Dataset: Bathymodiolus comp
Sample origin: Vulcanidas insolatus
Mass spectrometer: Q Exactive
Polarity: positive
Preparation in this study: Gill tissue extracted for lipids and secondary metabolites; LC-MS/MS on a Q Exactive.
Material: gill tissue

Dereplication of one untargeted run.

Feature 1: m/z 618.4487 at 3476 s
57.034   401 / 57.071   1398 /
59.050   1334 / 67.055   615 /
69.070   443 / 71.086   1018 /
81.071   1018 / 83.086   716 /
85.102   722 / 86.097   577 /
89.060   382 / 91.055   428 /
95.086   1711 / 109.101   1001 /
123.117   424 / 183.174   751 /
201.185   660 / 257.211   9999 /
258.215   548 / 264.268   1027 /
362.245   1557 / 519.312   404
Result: Ion formula C33H65NO7P+; adduct and structure open. Likely class: Glycerophospholipids.
Peaks: 57.034: C3H5O+; 57.071: C4H9+; 59.050: C3H7O+; 67.055: C5H7+; 69.070: C5H9+; 71.086: C5H11+; 81.071: C6H9+; 83.086: C6H11+; 85.102: C6H13+; 86.097: C5H12N+; 91.055: C7H7+; 95.086: C7H11+; 109.101: C8H13+; 123.117: C9H15+; 201.185: C12H25O2+; 257.211: C15H29O3+

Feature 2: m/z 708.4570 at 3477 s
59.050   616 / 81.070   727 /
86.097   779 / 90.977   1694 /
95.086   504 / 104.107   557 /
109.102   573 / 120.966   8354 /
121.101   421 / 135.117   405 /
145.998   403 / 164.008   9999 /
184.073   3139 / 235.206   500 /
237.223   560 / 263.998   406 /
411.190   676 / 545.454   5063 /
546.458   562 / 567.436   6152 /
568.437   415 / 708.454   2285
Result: Ion formula C37H68NNaO8P+; adduct and structure open. Likely class: Glycerophospholipids.
Peaks: 59.050: C3H7O+; 81.070: C6H9+; 86.097: C5H12N+; 95.086: C7H11+; 104.107: C5H14NO+; 109.102: C8H13+; 121.101: C9H13+; 135.117: C10H15+; 145.998: C2H6NNaO3P+; 164.008: C2H8NNaO4P+; 235.206: C16H27O+; 237.223: C16H29O+; 545.454: C33H62NaO4+; 708.454: C37H68NNaO8P+ precursor

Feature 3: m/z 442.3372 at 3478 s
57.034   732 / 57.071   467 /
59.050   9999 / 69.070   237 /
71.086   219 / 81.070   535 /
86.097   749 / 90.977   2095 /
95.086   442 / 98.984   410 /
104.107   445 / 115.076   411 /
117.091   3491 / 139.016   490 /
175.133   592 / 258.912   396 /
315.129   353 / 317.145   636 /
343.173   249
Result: PPG (7), CC(O)COC(C)COC(C)COC(C)COC(C)COC(C)COC(C)CO or a close isomer (C21H44O8, [M+NH4]+). Likely class: Organooxygen compounds.
Chance of each structure for C21H44O8 [M+NH4]+: PPG (7), CC(O)COC(C)COC(C)COC(C)COC(C)COC(C)COC(C)CO 0.33; CC(O)COCC(C)OCC(C)OCC(C)OCC(C)OCC(C)OCC(C)O 0.06; not listed 0.61
Peaks: 57.034: C3H5O+; 57.071: C4H9+; 59.050: C3H7O+; 81.070: C6H9+; 95.086: C7H11+; 115.076: C6H11O2+; 117.091: C6H13O2+; 175.133: C9H19O3+

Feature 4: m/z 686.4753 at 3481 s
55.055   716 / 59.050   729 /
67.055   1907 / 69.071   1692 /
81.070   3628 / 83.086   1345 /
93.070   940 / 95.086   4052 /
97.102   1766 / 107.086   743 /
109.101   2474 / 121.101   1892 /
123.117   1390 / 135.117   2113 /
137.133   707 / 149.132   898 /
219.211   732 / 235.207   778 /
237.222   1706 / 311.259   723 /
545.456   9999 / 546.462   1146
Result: [M+H]+ of PE 32:3, C37H68NO8P (rule-based lipid annotation).
Peaks: 55.055: C4H7+; 59.050: C3H7O+; 67.055: C5H7+; 69.071: C5H9+; 81.070: C6H9+; 83.086: C6H11+; 93.070: C7H9+; 95.086: C7H11+; 97.102: C7H13+; 107.086: C8H11+; 109.101: C8H13+; 121.101: C9H13+; 123.117: C9H15+; 135.117: C10H15+; 137.133: C10H17+; 149.132: C11H17+; 219.211: C16H27+; 235.207: C16H27O+; 237.222: C16H29O+; 311.259: C19H35O3+; 545.456: C35H61O4+

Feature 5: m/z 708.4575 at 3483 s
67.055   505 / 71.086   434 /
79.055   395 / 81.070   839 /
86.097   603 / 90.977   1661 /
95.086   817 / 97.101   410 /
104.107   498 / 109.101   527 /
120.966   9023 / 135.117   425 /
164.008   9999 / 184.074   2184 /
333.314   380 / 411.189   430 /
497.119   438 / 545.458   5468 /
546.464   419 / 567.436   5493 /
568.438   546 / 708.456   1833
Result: Ion formula C37H68NNaO8P+; adduct and structure open. Likely class: Glycerophospholipids.
Peaks: 67.055: C5H7+; 71.086: C5H11+; 81.070: C6H9+; 86.097: C5H12N+; 95.086: C7H11+; 97.101: C7H13+; 104.107: C5H14NO+; 109.101: C8H13+; 135.117: C10H15+; 164.008: C2H8NNaO4P+; 708.456: C37H68NNaO8P+ precursor

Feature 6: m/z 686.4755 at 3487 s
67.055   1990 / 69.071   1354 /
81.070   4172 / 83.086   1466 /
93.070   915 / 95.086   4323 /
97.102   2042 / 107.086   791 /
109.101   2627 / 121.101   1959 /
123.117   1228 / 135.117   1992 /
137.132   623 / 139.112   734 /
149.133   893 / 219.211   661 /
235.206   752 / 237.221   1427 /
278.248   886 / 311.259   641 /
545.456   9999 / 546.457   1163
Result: Fragments are those of a phosphatidylethanolamine. Mass fits PE 32:3, C37H68NO8P, as [M+H]+.
Peaks: 67.055: C5H7+; 69.071: C5H9+; 81.070: C6H9+; 83.086: C6H11+; 93.070: C7H9+; 95.086: C7H11+; 97.102: C7H13+; 107.086: C8H11+; 109.101: C8H13+; 121.101: C9H13+; 123.117: C9H15+; 135.117: C10H15+; 137.132: C10H17+; 139.112: C9H15O+; 149.133: C11H17+; 219.211: C16H27+; 235.206: C16H27O+; 237.221: C16H29O+; 278.248: C18H32NO+; 311.259: C19H35O3+; 545.456: C35H61O4+

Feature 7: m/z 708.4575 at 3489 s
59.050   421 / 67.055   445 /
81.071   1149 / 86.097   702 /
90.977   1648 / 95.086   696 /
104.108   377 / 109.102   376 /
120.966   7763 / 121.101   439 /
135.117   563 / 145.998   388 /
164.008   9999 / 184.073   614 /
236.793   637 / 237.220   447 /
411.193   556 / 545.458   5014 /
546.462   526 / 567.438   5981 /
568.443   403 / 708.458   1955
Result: Ion formula C37H68NNaO8P+; adduct and structure open. Likely class: Glycerophospholipids.
Peaks: 59.050: C3H7O+; 67.055: C5H7+; 81.071: C6H9+; 86.097: C5H12N+; 95.086: C7H11+; 121.101: C9H13+; 135.117: C10H15+; 164.008: C2H8NNaO4P+; 237.220: C14H30NaO+; 411.193: C19H33NaO6P+; 545.458: C35H61O4+; 708.458: C37H68NNaO8P+ precursor

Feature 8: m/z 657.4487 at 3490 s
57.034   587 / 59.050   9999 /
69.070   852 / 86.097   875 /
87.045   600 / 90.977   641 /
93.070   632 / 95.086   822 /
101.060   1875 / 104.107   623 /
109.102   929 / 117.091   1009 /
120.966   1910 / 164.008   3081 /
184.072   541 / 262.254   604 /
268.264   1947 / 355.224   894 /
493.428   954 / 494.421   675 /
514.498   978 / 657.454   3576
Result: Ion formula C36H66O8P+; adduct and structure open. Another ion of the same compound would help confirm this.
Peaks: 57.034: C3H5O+; 59.050: C3H7O+; 69.070: C5H9+; 87.045: C4H7O2+; 93.070: C7H9+; 95.086: C7H11+; 101.060: C5H9O2+; 109.102: C8H13+; 117.091: C6H13O2+; 355.224: C16H36O6P+; 493.428: C31H57O4+; 657.454: C36H66O8P+ precursor

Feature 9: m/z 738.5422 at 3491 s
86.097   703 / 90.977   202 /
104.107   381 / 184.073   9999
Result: ether phosphatidylcholine; PC O-34:5; C42H76NO7P; [M+H]+.
Peaks: 86.097: C5H12N+; 184.073: C5H15NO4P+

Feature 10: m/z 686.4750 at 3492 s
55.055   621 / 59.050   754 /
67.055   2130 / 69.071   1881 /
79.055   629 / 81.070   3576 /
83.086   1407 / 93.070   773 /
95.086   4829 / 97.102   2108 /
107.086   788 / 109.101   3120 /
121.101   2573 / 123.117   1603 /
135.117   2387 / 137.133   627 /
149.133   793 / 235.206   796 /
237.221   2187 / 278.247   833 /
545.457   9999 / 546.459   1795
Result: Fragments are those of a phosphatidylethanolamine. Mass fits PE 32:3, C37H68NO8P, as [M+H]+.
Peaks: 55.055: C4H7+; 59.050: C3H7O+; 67.055: C5H7+; 69.071: C5H9+; 79.055: C6H7+; 81.070: C6H9+; 83.086: C6H11+; 93.070: C7H9+; 95.086: C7H11+; 97.102: C7H13+; 107.086: C8H11+; 109.101: C8H13+; 121.101: C9H13+; 123.117: C9H15+; 135.117: C10H15+; 137.133: C10H17+; 149.133: C11H17+; 235.206: C16H27O+; 237.221: C16H29O+; 545.457: C35H61O4+

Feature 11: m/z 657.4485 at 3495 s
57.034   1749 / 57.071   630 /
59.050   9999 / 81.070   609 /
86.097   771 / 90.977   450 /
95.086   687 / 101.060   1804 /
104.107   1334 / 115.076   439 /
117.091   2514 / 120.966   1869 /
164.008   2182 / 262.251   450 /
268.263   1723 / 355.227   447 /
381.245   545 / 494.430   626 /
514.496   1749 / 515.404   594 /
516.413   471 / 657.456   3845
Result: Ion formula C36H66O8P+; adduct and structure open. Another ion of the same compound would help confirm this.
Peaks: 57.034: C3H5O+; 57.071: C4H9+; 59.050: C3H7O+; 81.070: C6H9+; 95.086: C7H11+; 101.060: C5H9O2+; 115.076: C6H11O2+; 117.091: C6H13O2+; 355.227: C16H36O6P+; 657.456: C36H66O8P+ precursor

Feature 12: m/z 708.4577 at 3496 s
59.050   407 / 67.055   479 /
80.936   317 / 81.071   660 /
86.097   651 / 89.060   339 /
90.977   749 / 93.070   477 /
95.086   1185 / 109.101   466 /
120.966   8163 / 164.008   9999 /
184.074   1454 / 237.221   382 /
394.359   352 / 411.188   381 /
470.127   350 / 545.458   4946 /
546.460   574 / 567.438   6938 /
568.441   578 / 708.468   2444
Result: Ion formula C37H68NNaO8P+; adduct and structure open. Likely class: Glycerophospholipids.
Peaks: 59.050: C3H7O+; 67.055: C5H7+; 81.071: C6H9+; 86.097: C5H12N+; 93.070: C7H9+; 95.086: C7H11+; 109.101: C8H13+; 164.008: C2H8NNaO4P+; 545.458: C35H61O4+; 708.468: C37H68NNaO8P+ precursor
